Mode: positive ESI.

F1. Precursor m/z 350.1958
81.0699	390	C6H9+
95.0854	321	C7H11+
105.0700	382	C8H9+
119.0856	343	C9H11+
125.0960	639	C8H13O+
131.0855	411	C10H11+
143.0855	450	C11H11+
145.1011	999	C11H13+
161.0963	449	C11H13O+
173.0960	925	C12H13O+
183.1171	449	C14H15+
209.1329	352	C16H17+
227.1424	321	C16H19O+
269.1538	341	C18H21O2+
Best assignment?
Ion formula C19H28NO5+; adduct and structure open. tR 2.7 min.

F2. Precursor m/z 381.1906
95.0860	233	C7H11+
109.1014	261	C8H13+
113.0960	351	C7H13O+
131.0855	740	C10H11+
141.0909	482	C8H13O2+
159.0806	999	C11H11O+
181.1013	808	C14H13+
183.1171	453	C14H15+
253.1583	457	C18H21O+
281.1532	259	C19H21O2+
299.1638	529	C19H23O3+
327.1599	292	C20H23O4+
345.1683	339	C20H25O5+
381.1901	425	C20H29O7+ precursor
Annotation?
Likely formula C20H28O7 ([M+H]+, ion C20H29O7+). tR 2.1 min.

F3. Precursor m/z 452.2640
109.1012	57	C8H13+
131.0854	51	C10H11+
143.0858	86	C11H11+
145.1015	68	C11H13+
161.0965	49	C11H13O+
171.0802	70	C12H11O+
214.1228	65	C14H16NO+
232.1333	93	C14H18NO2+
260.1288	91	C15H18NO3+
356.2220	109	C22H30NO3+
388.2501	78	C23H34NO4+
420.2381	84	C23H34NO6+
434.2545	274	C24H36NO6+
452.2642	999	C24H38NO7+ precursor
What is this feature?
Likely formula C24H37NO7 ([M+H]+, ion C24H38NO7+). tR 2.6 min.

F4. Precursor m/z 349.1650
89.0597	460	C4H9O2+
133.0860	209	C6H13O3+
143.0855	363	C11H11+
145.0648	634	C10H9O+
171.0804	999	C12H11O+
189.0910	469	C12H13O2+
207.1172	128	C16H15+
225.1275	380	C16H17O+
267.1385	154	C18H19O2+
267.1725	123
285.1483	305	C18H21O3+
313.1426	144	C19H21O4+
313.1796	127
331.1541	474	C19H23O5+
Identity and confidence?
Ion formula C19H25O6+; adduct and structure open. tR 2.2 min.

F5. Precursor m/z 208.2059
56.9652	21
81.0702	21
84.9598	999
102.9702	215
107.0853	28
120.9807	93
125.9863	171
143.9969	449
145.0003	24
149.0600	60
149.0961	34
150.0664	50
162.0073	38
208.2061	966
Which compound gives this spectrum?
Not annotated. tR 2.3 min.

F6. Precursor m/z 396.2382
81.0701	151	C6H9+
95.0857	150	C7H11+
107.0857	110	C8H11+
109.1012	416	C8H13+
131.0853	156	C10H11+
143.0854	139	C11H11+
145.0655	113	C10H9O+
145.1011	153	C11H13+
157.1015	116	C12H13+
174.1284	112	C12H16N+
183.1166	144	C14H15+
342.2056	137	C21H28NO3+
360.2188	190	C21H30NO4+
396.2391	999	C21H34NO6+ precursor
Which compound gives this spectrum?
Ion formula C21H34NO6+; adduct and structure open. tR 2.3 min.

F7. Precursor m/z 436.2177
81.0335	137
91.0542	141	C7H7+
93.0701	31	C7H9+
105.0697	90	C8H9+
119.0855	672	C9H11+
121.1013	41	C9H13+
129.0701	61
135.0805	60	C9H11O+
137.0961	172	C9H13O+
147.0804	582	C10H11O+
148.0845	30
165.0911	464	C10H13O2+
239.1277	999	C13H19O4+
240.1316	42
What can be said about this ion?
Level 3: related to the [M+NH4]+ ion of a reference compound, CC1=C(COC2OC(CO)C(O)C(O)C2O)C(C(CO)C(=O)O)CC1, with +C3H4O (+56.0262 Da). 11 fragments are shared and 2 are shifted. Likely C19H30O10, observed as [M+NH4]+. The scaffold is a hypothesis. tR 2.2 min.

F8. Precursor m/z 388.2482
168.0653	25
202.0862	26
246.1122	43	C14H16NO3+
262.1434	82	C15H20NO3+
340.2267	20
370.2378	999	C23H32NO3+
371.2409	116
388.2497	408	C23H34NO4+ precursor
Best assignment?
Tentative composition C23H34NO4+. tR 2.7 min.

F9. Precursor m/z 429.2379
171.1042	72
172.1120	76	C12H14N+
182.0963	47	C13H12N+
184.1120	176	C13H14N+
198.1276	40
224.1070	44	C15H14NO+
228.1020	119	C14H14NO2+
241.1335	44	C15H17N2O+
243.1489	111	C15H19N2O+
270.1119	189	C16H16NO3+
287.1385	999	C16H19N2O3+
288.1428	105
289.1544	40	C16H21N2O3+
429.2387	171	C24H33N2O5+ precursor
Best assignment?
Ion formula C24H33N2O5+; adduct and structure open. tR 2.7 min.

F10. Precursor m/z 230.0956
60.0812	335	C3H10N+ protonated trimethylamine
69.0576	32
86.0060	20	C3H4NS+
100.0215	33	C4H6NS+
127.0325	999	C5H7N2S+
128.0366	20
171.0224	23	C6H7N2O2S+
186.1060	528	C8H16N3S+
230.0958	198	C9H16N3O2S+ precursor
What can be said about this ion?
C9H15N3O2S, seen as [M+H]+. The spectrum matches Ergothioneine, O=C([O-])C(Cc1c[nH]c(=S)[nH]1)[N+](C)(C)C (MSI level 2). tR 2.6 min.

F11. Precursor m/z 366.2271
67.0545	484	C5H7+
81.0700	426	C6H9+
93.0699	382	C7H9+
95.0855	509	C7H11+
107.0855	393	C8H11+
123.0804	495	C8H11O+
143.0856	720	C11H11+
145.1012	686	C11H13+
171.0804	419	C12H11O+
173.0961	999	C12H13O+
183.1172	463	C14H15+
267.1742	406	C19H23O+
285.1842	451	C19H25O2+
295.1685	641	C20H23O2+
Annotation?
Likely formula C20H28O5 ([M+NH4]+, ion C20H32NO5+). tR 2.6 min.

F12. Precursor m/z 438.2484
58.0656	140	C3H8N+
86.0967	133	C5H12N+
133.1012	169	C10H13+
135.0804	145	C9H11O+
143.0855	138	C11H11+
145.0650	159	C10H9O+
161.0963	261	C11H13O+
171.0805	126	C12H11O+
232.1332	168	C14H18NO2+
260.1273	123	C15H18NO3+
402.2279	999	C23H32NO5+
403.2308	129
420.2377	477	C23H34NO6+
438.2489	184	C23H36NO7+ precursor
Which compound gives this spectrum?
Tentative composition C23H36NO7+. tR 2.5 min.

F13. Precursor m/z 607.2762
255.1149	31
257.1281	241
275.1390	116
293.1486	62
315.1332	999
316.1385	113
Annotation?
Unknown. tR 2.4 min.

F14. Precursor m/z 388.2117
69.0702	76	C5H9+
89.0596	44
93.0700	51	C7H9+
95.0856	47	C7H11+
105.0698	47	C8H9+
107.0855	60	C8H11+
109.1011	62	C8H13+
135.0804	64	C9H11O+
143.0855	41	C11H11+
153.0909	45	C9H13O2+
227.1276	62	C12H19O4+
246.1122	43	C14H16NO3+
369.1672	48
388.2109	999	C22H30NO5+ precursor
Annotation?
Ion formula C22H30NO5+; adduct and structure open. tR 2.6 min.

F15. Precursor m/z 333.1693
93.0699	314	C7H9+
95.0855	235	C7H11+
119.0855	270	C9H11+
131.0856	339	C10H11+
143.0856	329	C11H11+
145.1012	999	C11H13+
157.1014	267	C12H13+
173.0962	652	C12H13O+
183.1169	312	C14H15+
211.1117	244	C15H15O+
215.1433	966	C15H19O+
227.1432	236	C16H19O+
269.1532	359	C18H21O2+
315.1590	306	C19H23O4+
Which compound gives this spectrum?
Ion formula C19H25O5+; adduct and structure open. tR 2.7 min.

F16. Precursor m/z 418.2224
67.0545	105	C5H7+
109.1010	120	C8H13+
145.1010	109	C11H13+
183.1166	128	C14H15+
218.1172	139	C13H16NO2+
230.1169	193	C14H16NO2+
276.1226	211	C15H18NO4+
294.1845	120	C20H24NO+
340.1911	442	C21H26NO3+
368.1851	134	C22H26NO4+
372.2178	228	C22H30NO4+
386.1954	868	C22H28NO5+
400.2107	120	C23H30NO5+
418.2226	999	C23H32NO6+ precursor
What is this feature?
Ion formula C23H32NO6+; adduct and structure open. tR 2.6 min.

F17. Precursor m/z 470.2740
58.0656	92	C3H8N+
84.0445	118	C4H6NO+
91.0541	90	C7H7+
100.1120	71	C6H14N+
109.1012	118	C8H13+
130.0498	111	C5H8NO3+
144.1020	145	C7H14NO2+
155.0339	69	C7H7O4+
175.0755	73	C11H11O2+
234.9788	65
236.1497	250	C10H22NO5+
401.7575	81
452.2636	785	C24H38NO7+
470.2741	999	C24H40NO8+ precursor
Annotation?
Tentative composition C24H40NO8+. tR 2.3 min.

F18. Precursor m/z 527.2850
67.0546	737	C5H7+
81.0699	434	C6H9+
85.0285	503	C4H5O2+
93.0699	545	C7H9+
95.0856	531	C7H11+
109.1012	569	C8H13+
123.0804	437	C8H11O+
147.1168	551	C11H15+
157.1011	466	C12H13+
189.1271	425	C13H17O+
255.1743	512	C18H23O+
273.1843	517	C18H25O2+
347.2217	999	C21H31O4+
365.2323	491	C21H33O5+
What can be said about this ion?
Ion formula C27H43O10+; adduct and structure open. tR 2.6 min.

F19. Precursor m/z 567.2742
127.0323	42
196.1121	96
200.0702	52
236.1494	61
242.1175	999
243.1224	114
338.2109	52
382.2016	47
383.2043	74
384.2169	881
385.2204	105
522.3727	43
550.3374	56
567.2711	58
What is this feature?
Unknown. tR 2.7 min.

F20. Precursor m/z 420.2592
58.0656	57	C3H8N+
59.0735	53
60.0814	18	C3H10N+
100.1121	80	C6H14N+
121.1012	19	C9H13+
139.1120	39	C9H15O+
144.1022	54	C7H14NO2+
162.1126	19	C7H16NO3+
203.1275	17	C10H19O4+
236.1492	119	C10H22NO5+
290.1590	48	C13H24NO6+
401.1950	20
402.2477	38	C20H36NO7+
420.2593	999	C20H38NO8+ precursor
Identity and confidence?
Tentative composition C20H38NO8+. tR 2.2 min.

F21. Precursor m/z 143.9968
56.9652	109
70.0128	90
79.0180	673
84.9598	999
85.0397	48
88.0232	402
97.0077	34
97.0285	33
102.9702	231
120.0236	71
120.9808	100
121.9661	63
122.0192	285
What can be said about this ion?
Not annotated. tR 2.2 min.

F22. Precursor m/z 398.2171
95.0855	688	C7H11+
131.0856	171	C10H11+
205.0859	247	C12H13O3+
207.1014	314	C12H15O3+
231.1015	176
235.1482	135	C18H19+
253.1585	244	C18H21O+
271.1691	229	C18H23O2+
281.1530	560	C19H21O2+
299.1634	999	C19H23O3+
309.1480	138	C20H21O3+
317.1746	229	C19H25O4+
327.1587	366	C20H23O4+
345.1699	312	C20H25O5+
Identity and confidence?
Likely formula C20H28O7 ([M+NH4]+, ion C20H32NO7+). tR 2.7 min.

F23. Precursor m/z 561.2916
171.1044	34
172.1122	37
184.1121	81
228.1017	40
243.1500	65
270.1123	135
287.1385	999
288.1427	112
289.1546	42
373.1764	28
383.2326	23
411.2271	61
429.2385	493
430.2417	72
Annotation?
Unknown. tR 2.3 min.

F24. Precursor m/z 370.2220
81.0701	145	C6H9+
95.0855	524	C7H11+
109.1010	144	C8H13+
131.0854	227	C10H11+
143.0852	142	C11H11+
145.1006	153	C11H13+
175.0755	304	C11H11O2+
243.1743	135	C17H23O+
253.1593	195	C18H21O+
271.1690	502	C18H23O2+
289.1792	295	C18H25O3+
299.1635	999	C19H23O3+
317.1747	281	C19H25O4+
335.1849	429	C19H27O5+
Annotation?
Likely formula C19H28O6 ([M+NH4]+, ion C19H32NO6+). tR 2.7 min.

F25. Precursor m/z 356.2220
69.0705	148	C5H9+
73.0290	227	C3H5O2+
81.0702	158	C6H9+
89.0599	240
93.0702	76	C7H9+
95.0858	143	C7H11+
107.0856	78	C8H11+
109.1013	414	C8H13+
133.0864	81
145.1016	141	C11H13+
169.1014	75	C13H13+
195.1170	73	C15H15+
338.2113	685	C22H28NO2+
356.2233	999	C22H30NO3+ precursor
What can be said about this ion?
Ion formula C22H30NO3+; adduct and structure open. tR 2.6 min.

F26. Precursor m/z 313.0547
145.1019	46
165.0185	45	C8H5O4+
169.0140	47	C7H5O5+
184.0365	104	C8H8O5+•
186.1501	56
198.0532	53
211.0238	975	C9H7O6+
212.0288	40
225.0396	356	C10H9O6+
253.0347	70	C11H9O7+
267.0496	999	C12H11O7+
268.0541	44
295.1702	51
313.0548	202	C13H13O9+ precursor
Annotation?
Tentative composition C13H13O9+. tR 2.4 min.

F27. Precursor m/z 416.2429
157.1012	25
196.0603	29
290.1381	93	C16H20NO4+
398.2325	999	C24H32NO4+
399.2353	142
416.2431	373	C24H34NO5+ precursor
Which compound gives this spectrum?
Tentative composition C24H34NO5+. tR 2.7 min.

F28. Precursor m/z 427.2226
181.1011	99	C14H13+
195.1169	59	C15H15+
207.1167	60	C16H15+
235.1480	213	C18H19+
237.1638	90	C18H21+
281.1530	118	C19H21O2+
283.1688	72	C19H23O2+
287.1384	124	C16H19N2O3+
324.1954	72	C21H26NO2+
368.1856	83	C22H26NO4+
383.2329	260	C23H31N2O3+
409.2122	103	C24H29N2O4+
410.1956	105	C24H28NO5+
427.2227	999	C24H31N2O5+ precursor
What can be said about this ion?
Ion formula C24H31N2O5+; adduct and structure open. tR 2.6 min.

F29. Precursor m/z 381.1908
95.0855	679	C7H11+
131.0855	189	C10H11+
205.0859	274	C12H13O3+
207.1011	277	C12H15O3+
231.1014	171	C14H15O3+
253.1585	248	C18H21O+
263.1427	144	C19H19O+
271.1688	269	C18H23O2+
281.1530	539	C19H21O2+
299.1633	999	C19H23O3+
309.1478	172	C20H21O3+
317.1743	226	C19H25O4+
327.1585	366	C20H23O4+
345.1696	355	C20H25O5+
Identity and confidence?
Likely formula C20H28O7 ([M+H]+, ion C20H29O7+). tR 2.7 min.

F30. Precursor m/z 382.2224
81.0699	210	C6H9+
105.0700	234	C8H9+
133.1013	293	C10H13+
143.0857	263	C11H11+
145.1012	289	C11H13+
161.0960	301	C11H13O+
171.1167	362	C13H15+
173.0958	244	C12H13O+
237.1638	408	C18H21+
265.1585	384	C19H21O+
283.1689	999	C19H23O2+
301.1793	742	C19H25O3+
311.1637	408	C20H23O3+
329.1740	580	C20H25O4+
Which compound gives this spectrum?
Likely formula C20H28O6 ([M+NH4]+, ion C20H32NO6+). tR 2.4 min.

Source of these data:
Source given for the study: environmental samples
Acquired on: Q Exactive
Preparation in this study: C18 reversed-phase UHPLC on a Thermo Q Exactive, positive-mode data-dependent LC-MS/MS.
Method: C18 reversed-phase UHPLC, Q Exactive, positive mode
Dataset: EMP 500 Metabolomics
Keywords: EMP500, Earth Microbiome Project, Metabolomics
